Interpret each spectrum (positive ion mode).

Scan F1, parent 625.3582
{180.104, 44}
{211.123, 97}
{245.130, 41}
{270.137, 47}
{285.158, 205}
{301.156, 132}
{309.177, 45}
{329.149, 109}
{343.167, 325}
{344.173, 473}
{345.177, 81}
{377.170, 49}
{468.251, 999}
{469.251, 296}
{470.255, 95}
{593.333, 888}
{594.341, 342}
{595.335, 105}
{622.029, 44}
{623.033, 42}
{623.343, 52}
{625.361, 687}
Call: Ion C34H49N4O7+, likely [M+H]+ of C34H48N4O7; structure open. Likely class: Tetrapyrroles and derivatives. (p = 0.91). It comes off at 3.6 min.
Fragment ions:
  m/z 211.123 C14H15N2+
  m/z 285.158 C14H23NO5+•
  m/z 301.156 C17H21N2O3+
  m/z 309.177 C11H25N4O6+
  m/z 329.149 C18H21N2O4+
  m/z 343.167 C19H23N2O4+
  m/z 344.173 C19H24N2O4+•
  m/z 377.170 C19H25N2O6+
  m/z 593.333 C33H45N4O6+ loss of CH4O
  m/z 594.341 C33H46N4O6+•
  m/z 625.361 precursor

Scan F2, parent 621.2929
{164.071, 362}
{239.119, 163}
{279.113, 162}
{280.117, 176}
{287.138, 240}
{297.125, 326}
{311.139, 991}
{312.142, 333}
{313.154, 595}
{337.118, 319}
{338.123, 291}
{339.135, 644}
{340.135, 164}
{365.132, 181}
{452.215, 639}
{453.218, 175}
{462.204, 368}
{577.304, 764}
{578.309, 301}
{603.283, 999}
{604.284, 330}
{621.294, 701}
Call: Ion C33H41N4O8+, likely [M+H]+ of C33H40N4O8; structure open. (p = 0.96). It comes off at 3.3 min.
Fragment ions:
  m/z 164.071 C9H10NO2+
  m/z 279.113 C17H15N2O2+
  m/z 287.138 C16H19N2O3+
  m/z 297.125 C17H17N2O3+
  m/z 311.139 C18H19N2O3+
  m/z 313.154 C18H21N2O3+
  m/z 337.118 C19H17N2O4+
  m/z 338.123 C16H20NO7+
  m/z 339.135 C19H19N2O4+
  m/z 340.135 C23H18NO2+
  m/z 452.215 C22H32N2O8+•
  m/z 462.204 C26H28N3O5+ loss of C7H13NO3
  m/z 577.304 C32H41N4O6+ loss of CO2
  m/z 603.283 C33H39N4O7+ loss of H2O
  m/z 621.294 precursor

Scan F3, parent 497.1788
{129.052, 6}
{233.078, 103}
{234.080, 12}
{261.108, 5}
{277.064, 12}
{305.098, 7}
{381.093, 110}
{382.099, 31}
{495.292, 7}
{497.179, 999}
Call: Ion C25H30NaO9+, likely [M+Na]+ of C25H30O9; structure open. Likely class: Benzene and substituted derivatives. (p = 0.92). It comes off at 5.0 min.
Fragment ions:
  m/z 129.052 C4H10NaO3+
  m/z 233.078 C11H14NaO4+
  m/z 381.093 C19H18NaO7+ loss of C6H12O2
  m/z 497.179 precursor

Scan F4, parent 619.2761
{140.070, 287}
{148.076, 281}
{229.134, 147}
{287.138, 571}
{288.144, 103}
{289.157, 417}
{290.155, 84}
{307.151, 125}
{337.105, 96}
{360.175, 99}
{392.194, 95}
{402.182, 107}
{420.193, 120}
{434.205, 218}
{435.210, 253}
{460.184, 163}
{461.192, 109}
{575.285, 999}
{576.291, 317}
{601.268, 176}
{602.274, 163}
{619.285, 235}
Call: Ion C33H39N4O8+, likely [M+H]+ of C33H38N4O8; structure open. Likely class: Tetrapyrroles and derivatives. (p = 0.95). It comes off at 3.7 min.
Fragment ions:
  m/z 140.070 C7H10NO2+
  m/z 148.076 C9H10NO+
  m/z 229.134 C14H17N2O+
  m/z 287.138 C16H19N2O3+
  m/z 288.144 C13H22NO6+
  m/z 289.157 C19H19N3+•
  m/z 290.155 C20H20NO+
  m/z 307.151 C12H23N2O7+
  m/z 360.175 C27H22N+
  m/z 402.182 C24H24N3O3+
  m/z 420.193 C24H26N3O4+ loss of C9H13NO4
  m/z 434.205 C22H30N2O7+•
  m/z 460.184 C23H28N2O8+•
  m/z 461.192 C23H29N2O8+ loss of C10H10N2
  m/z 575.285 C32H39N4O6+ loss of CO2
  m/z 601.268 C33H37N4O7+ loss of H2O
  m/z 602.274 C33H38N4O7+•
Structure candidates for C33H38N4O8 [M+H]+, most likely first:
  C=CC1=C(C)C(Cc2[nH]c(C3c4[nH]c(CC5NC(=O)C(C)=C5CCO)c(C)c4C(=O)C3C(=O)O)c(CCC(=O)O)c2C)NC1=O (in silico) 0.16
  not listed 0.84

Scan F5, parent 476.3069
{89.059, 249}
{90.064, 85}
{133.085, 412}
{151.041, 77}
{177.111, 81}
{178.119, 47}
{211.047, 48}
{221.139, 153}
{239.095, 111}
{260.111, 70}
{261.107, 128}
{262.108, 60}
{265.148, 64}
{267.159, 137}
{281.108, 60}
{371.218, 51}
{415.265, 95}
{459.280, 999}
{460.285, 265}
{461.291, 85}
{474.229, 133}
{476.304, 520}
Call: C20H42O11, seen as [M+NH4]+; assigned to decaethylene glycol, OCCOCCOCCOCCOCCOCCOCCOCCOCCOCCO. (p = 0.98). It comes off at 2.6 min.
Fragment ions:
  m/z 133.085 C6H13O3+ from *CCOCCOCCO
  m/z 221.139 C10H21O5+ from *CCOCCOCCOCCOCCO
  m/z 459.280 C20H43O11+ loss of NH3
  m/z 476.304 precursor
Structure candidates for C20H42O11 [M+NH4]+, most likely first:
  decaethylene glycol, OCCOCCOCCOCCOCCOCCOCCOCCOCCOCCO 0.98
  not listed 0.02

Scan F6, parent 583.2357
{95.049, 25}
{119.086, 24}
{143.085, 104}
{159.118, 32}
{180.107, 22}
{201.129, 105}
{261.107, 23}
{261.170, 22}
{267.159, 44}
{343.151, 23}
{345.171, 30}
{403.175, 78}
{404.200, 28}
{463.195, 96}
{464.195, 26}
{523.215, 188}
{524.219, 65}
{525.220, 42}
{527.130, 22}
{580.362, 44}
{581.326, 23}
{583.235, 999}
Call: Composition C26H40NaO13+; not identified further. (p = 0.95). It comes off at 4.4 min.
Fragment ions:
  m/z 95.049 C6H7O+
  m/z 119.086 C9H11+
  m/z 143.085 C11H11+
  m/z 261.170 C13H25O5+
  m/z 267.159 C15H23O4+
  m/z 343.151 C18H24NaO5+
  m/z 345.171 C20H25O5+
  m/z 403.175 C20H28NaO7+ loss of C6H12O6
  m/z 523.215 C24H36NaO11+ loss of C2H4O2
  m/z 583.235 precursor

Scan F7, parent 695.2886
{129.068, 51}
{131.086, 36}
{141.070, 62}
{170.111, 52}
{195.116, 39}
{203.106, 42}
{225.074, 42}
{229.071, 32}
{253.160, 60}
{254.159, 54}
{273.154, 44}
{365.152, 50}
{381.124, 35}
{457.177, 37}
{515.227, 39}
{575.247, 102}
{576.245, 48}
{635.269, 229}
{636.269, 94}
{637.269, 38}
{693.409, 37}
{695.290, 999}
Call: Composition C32H48NaO15+; not identified further. (p = 0.95). It comes off at 4.8 min.
Fragment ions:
  m/z 131.086 C10H11+
  m/z 141.070 C11H9+
  m/z 203.106 C13H15O2+
  m/z 225.074 C9H14NaO5+
  m/z 229.071 C10H13O6+
  m/z 253.160 C18H21O+
  m/z 515.227 C26H36NaO9+ loss of C6H12O6
  m/z 635.269 C30H44NaO13+ loss of C2H4O2
  m/z 695.290 precursor

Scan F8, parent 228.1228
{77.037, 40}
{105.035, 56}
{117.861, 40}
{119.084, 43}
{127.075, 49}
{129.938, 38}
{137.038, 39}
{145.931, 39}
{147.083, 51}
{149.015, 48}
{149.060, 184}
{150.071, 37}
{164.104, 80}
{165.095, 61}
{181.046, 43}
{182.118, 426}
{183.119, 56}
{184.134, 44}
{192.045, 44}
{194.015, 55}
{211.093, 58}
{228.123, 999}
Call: Composition C11H18NO4+; not identified further. Likely class: Carboxylic acids and derivatives. (p = 0.99). It comes off at 0.7 min.
Fragment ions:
  m/z 127.075 C7H11O2+ loss of C4H7NO2
  m/z 149.060 C9H9O2+ loss of C2H9NO2
  m/z 182.118 C10H16NO2+ loss of CH2O2
  m/z 184.134 C10H18NO2+ loss of CO2
  m/z 228.123 precursor

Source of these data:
Organism or sample type: Homo sapiens
MS platform: maXis
Sample metadata: material: feces
Title: Danone fermentation study
